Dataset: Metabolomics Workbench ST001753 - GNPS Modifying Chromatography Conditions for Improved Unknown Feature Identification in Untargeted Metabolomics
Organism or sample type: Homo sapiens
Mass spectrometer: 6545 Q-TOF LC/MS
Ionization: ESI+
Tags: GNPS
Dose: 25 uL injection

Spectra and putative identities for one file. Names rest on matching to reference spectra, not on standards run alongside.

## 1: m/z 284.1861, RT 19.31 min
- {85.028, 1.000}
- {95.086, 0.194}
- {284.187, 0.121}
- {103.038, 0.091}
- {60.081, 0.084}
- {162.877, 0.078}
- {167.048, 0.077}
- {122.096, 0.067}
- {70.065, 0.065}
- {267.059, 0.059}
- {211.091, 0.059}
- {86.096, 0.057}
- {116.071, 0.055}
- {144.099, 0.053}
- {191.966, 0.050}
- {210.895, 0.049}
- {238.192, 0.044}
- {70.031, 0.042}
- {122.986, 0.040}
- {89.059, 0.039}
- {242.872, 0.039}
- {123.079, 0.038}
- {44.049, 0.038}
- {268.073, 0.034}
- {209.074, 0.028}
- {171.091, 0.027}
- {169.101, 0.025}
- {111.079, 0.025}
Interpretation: The ion is C15H26NO4+. Class: Fatty Acyls. Confidence 0.97.
Annotated peaks: 284.187 = C15H26NO4+ precursor; 122.096 = C8H12N+; 116.071 = C5H10NO2+; 103.038 = C4H7O3+; 95.086 = C7H11+; 86.096 = C5H12N+; 85.028 = C4H5O2+; 70.065 = C4H8N+; 60.081 = C3H10N+

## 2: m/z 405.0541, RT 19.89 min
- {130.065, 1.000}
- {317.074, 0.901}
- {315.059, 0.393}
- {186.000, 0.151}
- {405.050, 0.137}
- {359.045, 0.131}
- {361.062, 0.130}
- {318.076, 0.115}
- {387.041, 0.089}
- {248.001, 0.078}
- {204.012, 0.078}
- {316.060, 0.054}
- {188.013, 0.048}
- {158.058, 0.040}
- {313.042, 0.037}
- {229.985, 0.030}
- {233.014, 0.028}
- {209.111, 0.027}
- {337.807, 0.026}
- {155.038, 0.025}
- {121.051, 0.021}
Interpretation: Formula C14H9FN8O4S ([M+H]+), rings plus double bonds: 14. No structure assigned.
Annotated peaks: 405.050 = C14H10FN8O4S+ precursor; 387.041 = C14H8FN8O3S+; 361.062 = C13H10FN8O2S+; 359.045 = C13H8FN8O2S+; 317.074 = C11H9N8O4+; 315.059 = C11H7N8O4+; 130.065 = C9H8N+

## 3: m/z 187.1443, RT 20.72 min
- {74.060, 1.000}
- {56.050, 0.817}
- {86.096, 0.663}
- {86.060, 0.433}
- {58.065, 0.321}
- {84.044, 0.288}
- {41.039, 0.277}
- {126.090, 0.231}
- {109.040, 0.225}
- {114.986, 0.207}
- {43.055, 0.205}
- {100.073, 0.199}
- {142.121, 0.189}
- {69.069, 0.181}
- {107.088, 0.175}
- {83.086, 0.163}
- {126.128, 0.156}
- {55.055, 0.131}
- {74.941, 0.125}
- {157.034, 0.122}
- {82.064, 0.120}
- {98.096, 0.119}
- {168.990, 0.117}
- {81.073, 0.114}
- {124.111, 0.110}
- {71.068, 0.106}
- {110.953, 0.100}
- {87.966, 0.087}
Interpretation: The ion is C9H19N2O2+. Confidence 0.99.
Annotated peaks: 142.121 = C8H16NO+; 126.128 = C8H16N+; 126.090 = C7H12NO+; 124.111 = C8H14N+; 98.096 = C6H12N+; 86.096 = C5H12N+; 86.060 = C4H8NO+; 84.044 = C4H6NO+; 83.086 = C6H11+; 82.064 = C5H8N+; 74.060 = C3H8NO+; 69.069 = C5H9+; 58.065 = C3H8N+; 56.050 = C3H6N+; 55.055 = C4H7+; 43.055 = C3H7+; 41.039 = C3H5+

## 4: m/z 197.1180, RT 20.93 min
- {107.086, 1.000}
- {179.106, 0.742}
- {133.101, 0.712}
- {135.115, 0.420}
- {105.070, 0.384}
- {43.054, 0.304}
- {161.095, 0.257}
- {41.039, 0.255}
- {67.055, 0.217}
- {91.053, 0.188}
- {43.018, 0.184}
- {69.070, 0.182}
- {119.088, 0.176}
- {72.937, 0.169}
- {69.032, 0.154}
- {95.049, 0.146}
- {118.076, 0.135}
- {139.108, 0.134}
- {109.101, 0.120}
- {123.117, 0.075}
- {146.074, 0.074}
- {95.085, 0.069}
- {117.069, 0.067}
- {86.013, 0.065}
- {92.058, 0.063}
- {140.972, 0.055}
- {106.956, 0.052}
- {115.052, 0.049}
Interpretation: Tentative: Loliolide (C11H16O3, [M+H]+), CC1(C)CC(O)CC2(C)OC(=O)C=C12, or a close isomer. Compound class: Organoheterocyclic compounds > Benzofurans.
Annotated peaks: 179.106 = C11H15O2+; 161.095 = C11H13O+; 133.101 = C10H13+; 123.117 = C9H15+; 109.101 = C8H13+; 107.086 = C8H11+; 105.070 = C8H9+; 95.085 = C7H11+; 95.049 = C6H7O+; 91.053 = C7H7+

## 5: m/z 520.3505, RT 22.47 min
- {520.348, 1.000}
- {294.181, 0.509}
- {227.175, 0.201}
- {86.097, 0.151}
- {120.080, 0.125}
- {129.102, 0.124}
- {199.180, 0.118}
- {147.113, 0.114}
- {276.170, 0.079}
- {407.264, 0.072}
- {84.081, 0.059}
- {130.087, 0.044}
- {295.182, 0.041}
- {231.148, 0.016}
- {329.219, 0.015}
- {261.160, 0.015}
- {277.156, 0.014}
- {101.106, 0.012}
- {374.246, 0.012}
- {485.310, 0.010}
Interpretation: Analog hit: isoleucylisoleucyllysine | CCC(C)C(N)C(=O)NC(C(=O)NC(CCCCN)C(=O)O)C(C)CC | [M+H]+ | delta +147.0684 | +C9H9NO. (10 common, 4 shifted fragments) Likely C27H45N5O5, observed as [M+H]+. The scaffold is a hypothesis.
Annotated peaks: 520.348 = C27H46N5O5+ precursor; 407.264 = C21H35N4O4+; 294.181 = C15H24N3O3+; 276.170 = C15H22N3O2+; 227.175 = C12H23N2O2+; 199.180 = C11H23N2O+; 147.113 = C6H15N2O2+; 130.087 = C6H12NO2+; 129.102 = C6H13N2O+; 120.080 = C8H10N+; 101.106 = C5H13N2+; 86.097 = C5H12N+; 84.081 = C5H10N+

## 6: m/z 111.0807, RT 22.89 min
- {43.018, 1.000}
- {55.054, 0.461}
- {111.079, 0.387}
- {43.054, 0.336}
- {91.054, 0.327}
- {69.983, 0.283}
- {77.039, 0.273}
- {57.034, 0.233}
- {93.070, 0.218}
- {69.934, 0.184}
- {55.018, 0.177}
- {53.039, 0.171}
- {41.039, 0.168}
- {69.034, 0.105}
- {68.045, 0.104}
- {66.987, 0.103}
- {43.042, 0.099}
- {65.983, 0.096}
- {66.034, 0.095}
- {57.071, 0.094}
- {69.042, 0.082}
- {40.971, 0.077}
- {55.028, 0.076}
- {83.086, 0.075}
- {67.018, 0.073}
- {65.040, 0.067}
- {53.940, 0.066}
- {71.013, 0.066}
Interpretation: The ion is C7H11O+. Confidence 0.99.
Annotated peaks: 111.079 = C7H11O+ precursor; 93.070 = C7H9+; 83.086 = C6H11+; 77.039 = C6H5+; 69.034 = C4H5O+; 67.018 = C4H3O+; 57.071 = C4H9+; 57.034 = C3H5O+; 55.054 = C4H7+; 55.018 = C3H3O+; 53.039 = C4H5+; 43.054 = C3H7+; 43.018 = C2H3O+; 41.039 = C3H5+

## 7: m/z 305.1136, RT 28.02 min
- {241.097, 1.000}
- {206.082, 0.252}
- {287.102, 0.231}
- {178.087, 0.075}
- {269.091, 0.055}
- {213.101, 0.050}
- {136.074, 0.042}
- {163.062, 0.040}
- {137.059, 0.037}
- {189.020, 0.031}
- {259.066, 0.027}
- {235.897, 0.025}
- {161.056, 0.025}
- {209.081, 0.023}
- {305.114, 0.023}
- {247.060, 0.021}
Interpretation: Ion C15H17N2O5+, likely [M+H]+ of C15H16N2O5; structure open. Confidence 0.78.
Annotated peaks: 305.114 = C15H17N2O5+ precursor; 287.102 = C15H15N2O4+; 269.091 = C15H13N2O3+; 241.097 = C14H13N2O2+; 213.101 = C13H13N2O+; 206.082 = C11H12NO3+

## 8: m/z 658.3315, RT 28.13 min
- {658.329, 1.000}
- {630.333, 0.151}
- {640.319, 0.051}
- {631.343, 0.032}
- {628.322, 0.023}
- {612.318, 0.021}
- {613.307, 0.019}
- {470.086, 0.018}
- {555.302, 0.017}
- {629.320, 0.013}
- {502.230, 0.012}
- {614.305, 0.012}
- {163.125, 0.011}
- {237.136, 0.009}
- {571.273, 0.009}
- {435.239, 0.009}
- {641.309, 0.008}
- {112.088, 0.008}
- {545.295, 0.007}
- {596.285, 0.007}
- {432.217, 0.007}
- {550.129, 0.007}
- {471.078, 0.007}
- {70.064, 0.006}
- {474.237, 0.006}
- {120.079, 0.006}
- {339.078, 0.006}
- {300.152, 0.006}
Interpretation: Formula C38H44FN3O6 ([M+H]+), rings plus double bonds: 18. No structure assigned.
Annotated peaks: 658.329 = C38H45FN3O6+ precursor; 640.319 = C38H43FN3O5+; 630.333 = C37H45FN3O5+; 613.307 = C37H42FN2O5+; 612.318 = C37H44N2O6+•; 555.302 = C35H40FN2O3+; 545.295 = C37H38FN2O+; 474.237 = C28H32N3O4+; 112.088 = C5H10N3+; 70.064 = C4H8N+

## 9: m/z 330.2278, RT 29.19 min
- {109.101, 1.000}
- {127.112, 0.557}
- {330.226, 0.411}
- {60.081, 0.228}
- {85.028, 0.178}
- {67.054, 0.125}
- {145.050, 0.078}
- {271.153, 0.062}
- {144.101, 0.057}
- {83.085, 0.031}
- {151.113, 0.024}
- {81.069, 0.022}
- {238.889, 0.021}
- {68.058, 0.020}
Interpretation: Ion C17H32NO5+, likely [M+H]+ of C17H31NO5; structure open. Confidence 0.90.
Annotated peaks: 330.226 = C17H32NO5+ precursor; 271.153 = C14H23O5+; 145.050 = C6H9O4+; 144.101 = C7H14NO2+; 127.112 = C8H15O+; 109.101 = C8H13+; 85.028 = C4H5O2+; 67.054 = C5H7+; 60.081 = C3H10N+

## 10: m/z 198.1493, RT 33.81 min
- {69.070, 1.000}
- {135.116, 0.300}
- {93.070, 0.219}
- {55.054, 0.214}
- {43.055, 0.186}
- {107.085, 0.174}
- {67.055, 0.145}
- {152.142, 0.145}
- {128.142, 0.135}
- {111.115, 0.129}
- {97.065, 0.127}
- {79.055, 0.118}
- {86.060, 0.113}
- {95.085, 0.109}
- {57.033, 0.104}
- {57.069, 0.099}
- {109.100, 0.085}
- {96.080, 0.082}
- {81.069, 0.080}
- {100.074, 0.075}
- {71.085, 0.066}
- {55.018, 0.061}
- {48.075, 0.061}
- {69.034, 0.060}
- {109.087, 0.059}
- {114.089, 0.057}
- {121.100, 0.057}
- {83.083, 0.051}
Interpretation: The ion is C11H20NO2+. Confidence 0.99.
Structure candidates for C11H19NO2 [M+H]+, most likely first: azacyclododecane-2,12-dione, O=C1CCCCCCCCCC(=O)N1 (13%); something else (87%)
Annotated peaks: 135.116 = C10H15+; 109.100 = C8H13+; 107.085 = C8H11+; 97.065 = C6H9O+; 96.080 = C6H10N+; 95.085 = C7H11+; 93.070 = C7H9+; 86.060 = C4H8NO+; 81.069 = C6H9+; 71.085 = C5H11+; 69.070 = C5H9+; 69.034 = C4H5O+; 67.055 = C5H7+; 57.069 = C4H9+; 57.033 = C3H5O+; 55.054 = C4H7+; 55.018 = C3H3O+; 43.055 = C3H7+

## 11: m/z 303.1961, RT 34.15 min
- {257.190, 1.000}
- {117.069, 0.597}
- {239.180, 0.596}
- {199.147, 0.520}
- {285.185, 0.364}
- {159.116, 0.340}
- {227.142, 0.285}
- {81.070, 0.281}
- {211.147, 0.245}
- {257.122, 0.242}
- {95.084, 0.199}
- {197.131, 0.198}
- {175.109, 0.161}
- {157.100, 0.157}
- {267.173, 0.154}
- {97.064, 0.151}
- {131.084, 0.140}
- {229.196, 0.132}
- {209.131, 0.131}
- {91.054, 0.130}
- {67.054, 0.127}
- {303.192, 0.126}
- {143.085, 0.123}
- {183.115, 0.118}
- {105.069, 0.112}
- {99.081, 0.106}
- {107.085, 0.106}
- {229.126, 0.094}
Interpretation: The ion is C19H27O3+. Confidence 1.00.
Annotated peaks: 303.192 = C19H27O3+ precursor; 285.185 = C19H25O2+; 267.173 = C19H23O+; 257.190 = C18H25O+; 239.180 = C18H23+; 229.196 = C17H25+; 227.142 = C16H19O+; 211.147 = C16H19+; 209.131 = C16H17+; 199.147 = C15H19+; 159.116 = C12H15+; 143.085 = C11H11+; 117.069 = C9H9+; 107.085 = C8H11+; 105.069 = C8H9+; 99.081 = C6H11O+; 97.064 = C6H9O+; 95.084 = C7H11+; 91.054 = C7H7+; 81.070 = C6H9+; 67.054 = C5H7+

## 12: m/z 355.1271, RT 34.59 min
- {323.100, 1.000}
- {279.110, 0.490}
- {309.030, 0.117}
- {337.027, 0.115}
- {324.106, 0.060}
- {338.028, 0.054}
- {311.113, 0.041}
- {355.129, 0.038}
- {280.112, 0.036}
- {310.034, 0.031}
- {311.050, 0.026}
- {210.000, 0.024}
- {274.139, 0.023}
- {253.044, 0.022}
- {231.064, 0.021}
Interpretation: Ion C17H20N2NaO5+, likely [M+Na]+ of C17H20N2O5; structure open. Another ion of the same compound would help confirm this. Confidence 0.90.
Annotated peaks: 355.129 = C17H20N2NaO5+ precursor; 323.100 = C16H16N2NaO4+; 279.110 = C15H16N2NaO2+

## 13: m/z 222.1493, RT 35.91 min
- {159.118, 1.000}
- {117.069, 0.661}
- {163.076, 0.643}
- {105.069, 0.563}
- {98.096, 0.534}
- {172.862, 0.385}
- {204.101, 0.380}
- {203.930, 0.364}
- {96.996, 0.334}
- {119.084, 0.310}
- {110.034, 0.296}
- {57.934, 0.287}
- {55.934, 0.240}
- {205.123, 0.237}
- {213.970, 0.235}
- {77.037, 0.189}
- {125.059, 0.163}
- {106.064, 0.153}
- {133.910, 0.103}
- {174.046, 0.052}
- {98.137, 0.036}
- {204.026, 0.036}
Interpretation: The ion is C13H20NO2+. Confidence 0.95.
Annotated peaks: 205.123 = C13H17O2+; 163.076 = C10H11O2+; 159.118 = C12H15+; 125.059 = C7H9O2+; 117.069 = C9H9+; 106.064 = C7H8N+; 105.069 = C8H9+; 98.096 = C6H12N+

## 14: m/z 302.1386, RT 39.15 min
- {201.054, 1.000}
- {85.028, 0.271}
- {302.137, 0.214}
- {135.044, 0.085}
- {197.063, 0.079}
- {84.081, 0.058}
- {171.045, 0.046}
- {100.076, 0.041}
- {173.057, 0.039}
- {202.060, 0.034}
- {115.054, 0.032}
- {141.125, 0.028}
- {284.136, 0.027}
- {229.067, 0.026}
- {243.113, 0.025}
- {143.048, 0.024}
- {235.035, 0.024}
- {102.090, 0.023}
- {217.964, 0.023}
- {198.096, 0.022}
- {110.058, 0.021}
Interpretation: The ion is C17H20NO4+. Class: Benzodioxoles. Confidence 1.00.
Annotated peaks: 302.137 = C17H20NO4+ precursor; 201.054 = C12H9O3+; 171.045 = C11H7O2+; 135.044 = C8H7O2+; 100.076 = C5H10NO+; 85.028 = C4H5O2+; 84.081 = C5H10N+

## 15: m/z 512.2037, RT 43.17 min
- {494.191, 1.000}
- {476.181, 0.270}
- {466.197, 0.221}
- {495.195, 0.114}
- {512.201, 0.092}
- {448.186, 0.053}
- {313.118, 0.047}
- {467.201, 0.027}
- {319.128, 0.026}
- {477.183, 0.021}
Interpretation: Ion C26H30N3O8+, likely [M+H]+ of C26H29N3O8; structure open. Confidence 0.71.
Annotated peaks: 512.201 = C26H30N3O8+ precursor; 494.191 = C26H28N3O7+; 476.181 = C26H26N3O6+; 466.197 = C25H28N3O6+; 448.186 = C25H26N3O5+; 313.118 = C17H17N2O4+

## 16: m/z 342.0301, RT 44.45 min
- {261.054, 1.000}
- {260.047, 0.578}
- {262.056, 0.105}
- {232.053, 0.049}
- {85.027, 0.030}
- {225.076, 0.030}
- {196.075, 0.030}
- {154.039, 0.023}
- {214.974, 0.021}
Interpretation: Ion C15H14Cl2NO4+, likely [M+H]+ of C15H13Cl2NO4; structure open. Class: Benzene and substituted derivatives. Confidence 0.96.
Structure candidates for C15H13Cl2NO4 [M+H]+, most likely first: 3'-hydroxy-4'-methoxydiclofenac, COc1cc(Cl)c(Nc2ccccc2CC(=O)O)c(Cl)c1O (25%); COc1cc(Cl)c(Nc2ccc(O)cc2CC(=O)O)c(Cl)c1 (in silico) (6%); COc1ccc(Nc2c(Cl)cc(O)cc2Cl)c(CC(=O)O)c1 (in silico) (5%); something else (64%)
Annotated peaks: 261.054 = C14H12ClNO2+•; 260.047 = C14H11ClNO2+

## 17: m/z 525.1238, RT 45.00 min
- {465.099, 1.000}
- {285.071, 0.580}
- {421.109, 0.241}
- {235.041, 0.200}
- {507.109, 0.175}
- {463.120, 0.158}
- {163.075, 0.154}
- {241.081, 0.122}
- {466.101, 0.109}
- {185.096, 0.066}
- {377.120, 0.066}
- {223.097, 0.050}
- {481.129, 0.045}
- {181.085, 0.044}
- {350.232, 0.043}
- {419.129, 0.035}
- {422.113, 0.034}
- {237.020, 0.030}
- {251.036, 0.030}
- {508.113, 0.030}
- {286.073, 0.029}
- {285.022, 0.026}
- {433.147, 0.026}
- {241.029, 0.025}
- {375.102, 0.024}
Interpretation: Formula C20H19ClF2N8O5 ([M+H]+), rings plus double bonds: 14. No structure assigned.
Annotated peaks: 507.109 = C20H18ClF2N8O4+; 481.129 = C19H20ClF2N8O3+; 465.099 = C18H16ClF2N8O3+; 463.120 = C19H18ClF2N8O2+

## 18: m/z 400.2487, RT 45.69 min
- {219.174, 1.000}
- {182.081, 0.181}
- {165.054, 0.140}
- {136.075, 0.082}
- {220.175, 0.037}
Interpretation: Ion C24H34NO4+, likely [M+H]+ of C24H33NO4; structure open. Class: Carboxylic acids and derivatives. Confidence 0.98.
Structure candidates for C24H33NO4 [M+H]+, most likely first: CC(C)(C)c1cc(CNC(Cc2ccc(O)cc2)C(=O)O)cc(C(C)(C)C)c1O (in silico) (21%); something else (79%)
Annotated peaks: 219.174 = C15H23O+; 182.081 = C9H12NO3+; 165.054 = C9H9O3+; 136.075 = C8H10NO+

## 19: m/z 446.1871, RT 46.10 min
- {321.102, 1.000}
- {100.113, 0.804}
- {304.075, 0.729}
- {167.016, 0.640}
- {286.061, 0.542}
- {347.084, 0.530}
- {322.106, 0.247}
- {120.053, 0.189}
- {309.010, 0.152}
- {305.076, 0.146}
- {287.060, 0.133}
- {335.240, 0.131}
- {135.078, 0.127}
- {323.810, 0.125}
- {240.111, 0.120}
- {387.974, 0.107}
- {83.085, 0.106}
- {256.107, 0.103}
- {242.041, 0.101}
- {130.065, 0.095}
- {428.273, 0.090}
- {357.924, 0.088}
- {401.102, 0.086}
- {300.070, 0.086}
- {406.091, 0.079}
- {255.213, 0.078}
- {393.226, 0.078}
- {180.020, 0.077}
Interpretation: Ion C21H28N5O4S+, likely [M+H]+ of C21H27N5O4S; structure open. Class: Benzene and substituted derivatives. Confidence 1.00.
Structure candidates for C21H27N5O4S [M+H]+, most likely first: Cc1cncc(C(=O)NCCc2ccc(S(=O)(=O)NC(=O)NC3CCCCC3)cc2)n1 (15%); something else (85%)
Annotated peaks: 321.102 = C14H17N4O3S+; 304.075 = C14H14N3O3S+; 240.111 = C6H18N5O3S+; 167.016 = C8H7O2S+; 135.078 = C7H9N3+•; 130.065 = C9H8N+; 100.113 = C6H14N+; 83.085 = C6H11+

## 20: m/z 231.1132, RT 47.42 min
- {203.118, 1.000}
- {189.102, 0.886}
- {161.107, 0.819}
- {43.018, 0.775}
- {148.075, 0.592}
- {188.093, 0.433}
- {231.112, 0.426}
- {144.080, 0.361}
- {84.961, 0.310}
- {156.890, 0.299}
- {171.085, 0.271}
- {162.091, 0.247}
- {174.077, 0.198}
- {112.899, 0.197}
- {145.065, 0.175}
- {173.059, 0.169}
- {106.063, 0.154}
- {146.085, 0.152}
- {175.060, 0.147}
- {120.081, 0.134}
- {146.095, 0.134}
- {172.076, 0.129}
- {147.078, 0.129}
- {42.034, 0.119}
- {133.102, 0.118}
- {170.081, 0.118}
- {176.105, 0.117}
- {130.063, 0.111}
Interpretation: Ion C13H15N2O2+, likely [M+H]+ of C13H14N2O2; structure open. Confidence 0.91.
Annotated peaks: 231.112 = C13H15N2O2+ precursor; 203.118 = C12H15N2O+; 189.102 = C11H13N2O+; 188.093 = C11H12N2O+•; 173.059 = C11H9O2+; 172.076 = C11H10NO+; 162.091 = C10H12NO+; 161.107 = C10H13N2+; 148.075 = C9H10NO+; 146.095 = C10H12N+; 146.085 = C9H10N2+•; 145.065 = C10H9O+; 144.080 = C10H10N+; 120.081 = C8H10N+; 43.018 = C2H3O+; 42.034 = C2H4N+

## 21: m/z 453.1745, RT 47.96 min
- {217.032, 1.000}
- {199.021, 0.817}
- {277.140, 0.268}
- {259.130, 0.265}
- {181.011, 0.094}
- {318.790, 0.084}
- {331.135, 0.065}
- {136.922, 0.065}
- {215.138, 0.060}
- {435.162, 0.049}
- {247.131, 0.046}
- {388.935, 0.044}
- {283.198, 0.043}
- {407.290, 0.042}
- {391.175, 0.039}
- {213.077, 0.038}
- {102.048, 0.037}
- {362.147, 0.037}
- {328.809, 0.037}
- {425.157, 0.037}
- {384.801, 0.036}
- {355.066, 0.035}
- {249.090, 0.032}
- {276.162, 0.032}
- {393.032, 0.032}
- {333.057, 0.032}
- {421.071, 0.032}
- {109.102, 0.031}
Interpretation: The ion is C20H30NaO10+. Confidence 0.95.
Annotated peaks: 435.162 = C20H28NaO9+; 331.135 = C13H24NaO8+; 259.130 = C14H20NaO3+; 217.032 = C6H10NaO7+; 199.021 = C6H8NaO6+; 181.011 = C6H6NaO5+

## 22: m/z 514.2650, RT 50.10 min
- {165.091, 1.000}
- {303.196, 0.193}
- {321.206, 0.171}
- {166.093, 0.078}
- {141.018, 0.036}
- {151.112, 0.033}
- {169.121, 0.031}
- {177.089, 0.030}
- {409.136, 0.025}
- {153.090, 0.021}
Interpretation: Ion C25H40NO10+, likely [M+NH4]+ of C25H36O10; structure open. Class: Organooxygen compounds. Confidence 0.98.
Structure candidates for C25H36O10 [M+NH4]+, most likely first: alpha-CMBHC glucuronide, Cc1c(C)c2c(c(C)c1OC1OC(C(=O)O)C(O)C(O)C1O)CCC(C)(CCCC(C)C(=O)O)O2 (16%); something else (84%)
Annotated peaks: 321.206 = C19H29O4+; 303.196 = C19H27O3+; 165.091 = C10H13O2+
